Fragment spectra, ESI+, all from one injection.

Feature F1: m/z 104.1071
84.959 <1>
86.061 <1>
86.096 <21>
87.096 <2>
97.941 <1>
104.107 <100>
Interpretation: The ion is C5H14NO+. Estimated probability 1.00. Observed at 19 s.
Fragment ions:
86.096 C5H12N+
104.107 C5H14NO+ (precursor)

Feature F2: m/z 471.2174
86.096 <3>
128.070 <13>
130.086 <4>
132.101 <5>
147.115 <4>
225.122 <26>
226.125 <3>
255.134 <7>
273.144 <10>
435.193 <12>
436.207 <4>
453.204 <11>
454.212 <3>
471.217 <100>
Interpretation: The ion is C18H35N2O12+. Estimated probability 0.98. Observed at 24 s.
Fragment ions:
86.096 C5H12N+
128.070 C6H10NO2+
130.086 C6H12NO2+
132.101 C6H14NO2+
147.115 C11H15+
225.122 C11H17N2O3+
255.134 C12H19N2O4+
273.144 C12H21N2O5+
435.193 C18H31N2O10+
453.204 C18H33N2O11+
471.217 C18H35N2O12+ (precursor)

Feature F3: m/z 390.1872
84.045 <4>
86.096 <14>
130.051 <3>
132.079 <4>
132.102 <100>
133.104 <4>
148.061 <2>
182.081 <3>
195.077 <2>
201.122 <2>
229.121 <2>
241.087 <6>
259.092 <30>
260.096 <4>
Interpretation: C16H28N3O8+; most likely C16H27N3O8 as [M+H]+. No structure assigned. Estimated probability 0.97. Observed at 41 s.
Candidates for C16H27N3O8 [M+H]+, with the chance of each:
Glu-Glu-Ile, CCC(C)C(NC(=O)C(CCC(=O)O)NC(=O)C(N)CCC(=O)O)C(=O)O: 30%
Glu-Glu-Leu, CC(C)CC(NC(=O)C(CCC(=O)O)NC(=O)C(N)CCC(=O)O)C(=O)O: 10%
Glu-Ile-Glu, CCC(C)C(NC(=O)C(N)CCC(=O)O)C(=O)NC(CCC(=O)O)C(=O)O: 3%
other: 57%
Fragment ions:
84.045 C4H6NO+
86.096 C5H12N+
132.102 C6H14NO2+
241.087 C15H13O3+
259.092 C10H15N2O6+

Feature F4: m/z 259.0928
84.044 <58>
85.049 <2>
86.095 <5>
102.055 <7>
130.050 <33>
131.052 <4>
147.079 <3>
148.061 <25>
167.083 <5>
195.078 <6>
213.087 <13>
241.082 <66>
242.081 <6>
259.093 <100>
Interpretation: The ion is C10H15N2O6+. Estimated probability 1.00. Observed at 42 s.
Fragment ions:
84.044 C4H6NO+
86.095 C5H12N+
102.055 C4H8NO2+
130.050 C5H8NO3+
148.061 C5H10NO4+
167.083 C8H11N2O2+
195.078 C9H11N2O3+
213.087 C9H13N2O4+
241.082 C10H13N2O5+
259.093 C10H15N2O6+ (precursor)

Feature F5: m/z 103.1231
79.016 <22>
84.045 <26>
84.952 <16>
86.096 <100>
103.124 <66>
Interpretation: C5H15N2+; most likely C5H14N2 as [M+H]+. No structure assigned. Likely class: Organonitrogen compounds. Estimated probability 0.98. Observed at 47 s.
Candidates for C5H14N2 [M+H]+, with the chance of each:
Dimethylaminopropylamine, CN(C)CCCN: 35%
Cadaverine, NCCCCCN: 9%
N-Isopropylethylenediamine, CC(C)NCCN: 7%
other: 49%
Fragment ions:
86.096 C5H12N+
103.124 C5H15N2+ (precursor)

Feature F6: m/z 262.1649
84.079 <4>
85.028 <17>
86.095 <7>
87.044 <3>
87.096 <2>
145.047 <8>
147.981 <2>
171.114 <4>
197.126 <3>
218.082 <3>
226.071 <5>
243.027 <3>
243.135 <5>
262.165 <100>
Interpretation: acylcarnitine; CAR 5:0;O; C12H23NO5; [M+H]+. Observed at 74 s.
Fragment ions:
84.079 C5H10N+
85.028 C4H5O2+
86.095 C5H12N+
87.044 C4H7O2+
262.165 C12H24NO5+ (precursor)

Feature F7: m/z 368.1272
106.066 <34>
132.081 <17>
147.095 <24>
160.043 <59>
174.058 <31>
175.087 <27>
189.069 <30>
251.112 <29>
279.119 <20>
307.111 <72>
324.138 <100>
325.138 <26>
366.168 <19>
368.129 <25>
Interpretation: C16H22N3O5S+; most likely C16H21N3O5S as [M+H]+. No structure assigned. Estimated probability 0.93. Observed at 99 s.
Candidates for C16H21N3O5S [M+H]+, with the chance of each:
CC1(C)SC(C(NC(=O)C(N)c2ccccc2)C(=O)O)NC1C(=O)O: 51%
other: 49%
Fragment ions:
106.066 C7H8N+
132.081 C9H10N+
147.095 C6H15N2S+
160.043 C6H10NO2S+
174.058 C7H12NO2S+
175.087 C10H11N2O+
251.112 C14H19O2S+
279.119 C14H19N2O2S+
307.111 C15H19N2O3S+
324.138 C15H22N3O3S+
368.129 C16H22N3O5S+ (precursor)

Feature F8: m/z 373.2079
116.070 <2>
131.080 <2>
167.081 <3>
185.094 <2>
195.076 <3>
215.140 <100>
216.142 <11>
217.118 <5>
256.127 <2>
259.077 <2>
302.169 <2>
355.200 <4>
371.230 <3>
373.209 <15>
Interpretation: C16H29N4O6+; most likely C16H28N4O6 as [M+H]+. No structure assigned. Estimated probability 0.93. Observed at 106 s.
Candidates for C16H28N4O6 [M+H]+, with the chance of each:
CC(N)C(=O)NC(CO)C(=O)N1CCCC1C(=O)NC(C(=O)O)C(C)C (in silico): 7%
CC(C)C(NC(=O)C1CCCN1C(=O)C(NC(=O)CN)C(C)O)C(=O)O (in silico): 4%
CC(NC(=O)C(N)CO)C(=O)N1CCCC1C(=O)NC(C(=O)O)C(C)C (in silico): 4%
other: 85%
Fragment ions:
215.140 C10H19N2O3+
217.118 C9H17N2O4+
355.200 C16H27N4O5+
373.209 C16H29N4O6+ (precursor)

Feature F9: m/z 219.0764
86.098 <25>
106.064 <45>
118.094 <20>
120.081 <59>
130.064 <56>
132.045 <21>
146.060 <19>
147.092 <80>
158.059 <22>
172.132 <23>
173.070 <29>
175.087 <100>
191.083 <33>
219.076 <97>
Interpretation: C11H11N2O3+; most likely C11H10N2O3 as [M+H]+. No structure assigned. Estimated probability 0.87. Observed at 117 s.
Candidates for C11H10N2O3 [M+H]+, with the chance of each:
4-(3-methyl-5-oxo-4H-pyrazol-1-yl)benzoic acid, CC1=NN(c2ccc(C(=O)O)cc2)C(=O)C1: 21%
4-(5-methyl-3-oxo-1H-pyrazol-2-yl)benzoic acid, Cc1cc(=O)n(-c2ccc(C(=O)O)cc2)[nH]1: 8%
other: 71%
Fragment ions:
106.064 C7H8N+
120.081 C8H10N+
130.064 C9H8N+
132.045 C8H6NO+
146.060 C9H8NO+
147.092 C9H11N2+
158.059 C10H8NO+
173.070 C10H9N2O+
175.087 C10H11N2O+
191.083 C10H11N2O2+
219.076 C11H11N2O3+ (precursor)

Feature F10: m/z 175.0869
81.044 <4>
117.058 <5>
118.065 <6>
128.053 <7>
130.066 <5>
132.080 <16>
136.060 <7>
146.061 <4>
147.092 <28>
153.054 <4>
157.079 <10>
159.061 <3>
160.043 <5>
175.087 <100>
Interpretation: The ion is C10H11N2O+. Estimated probability 0.99. Observed at 125 s.
Fragment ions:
81.044 C4H5N2+
118.065 C8H8N+
130.066 C9H8N+
132.080 C9H10N+
146.061 C9H8NO+
147.092 C9H11N2+
175.087 C10H11N2O+ (precursor)

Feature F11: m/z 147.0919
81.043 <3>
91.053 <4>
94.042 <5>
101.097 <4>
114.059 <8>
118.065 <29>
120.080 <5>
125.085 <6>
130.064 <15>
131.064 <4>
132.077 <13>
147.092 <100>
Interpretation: C9H11N2+; most likely C9H10N2 as [M+H]+. No structure assigned. Estimated probability 0.92. Observed at 129 s.
Candidates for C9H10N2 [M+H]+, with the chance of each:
2,8a-dihydro-1H-quinolin-3-imine, N=C1C=C2C=CC=CC2NC1: 7%
1,4-dihydroisoquinolin-7-amine, Nc1ccc2c(c1)CN=CC2: 3%
2-phenylpropane-1,3-diimine, N=CC(C=N)c1ccccc1: 3%
other: 87%
Fragment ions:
81.043 C4H5N2+
91.053 C7H7+
118.065 C8H8N+
120.080 C8H10N+
130.064 C9H8N+
147.092 C9H11N2+ (precursor)

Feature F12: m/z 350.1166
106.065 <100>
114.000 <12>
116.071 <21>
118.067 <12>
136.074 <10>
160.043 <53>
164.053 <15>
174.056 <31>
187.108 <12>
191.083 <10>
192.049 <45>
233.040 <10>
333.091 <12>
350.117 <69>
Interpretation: C16H20N3O4S+; most likely C16H19N3O4S as [M+H]+. No structure assigned. Estimated probability 0.95. Observed at 136 s.
Candidates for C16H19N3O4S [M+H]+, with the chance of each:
Ampicillin, CC1(C)SC2C(NC(=O)C(N)c3ccccc3)C(=O)N2C1C(=O)O: 13%
other: 87%
Fragment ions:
106.065 C7H8N+
114.000 C4H4NOS+
116.071 C5H10NO2+
118.067 C8H8N+
136.074 C8H10NO+
160.043 C6H10NO2S+
164.053 C9H10NS+
187.108 C8H15N2O3+
192.049 C10H10NOS+
233.040 C11H9N2O2S+
333.091 C16H17N2O4S+
350.117 C16H20N3O4S+ (precursor)

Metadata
Organism: Mus musculus
Mass spectrometer: maXis
Preparation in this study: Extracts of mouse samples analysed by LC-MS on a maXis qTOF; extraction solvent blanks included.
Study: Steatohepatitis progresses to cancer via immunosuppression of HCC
Keywords: HCC, NAFLD, NASH
MassIVE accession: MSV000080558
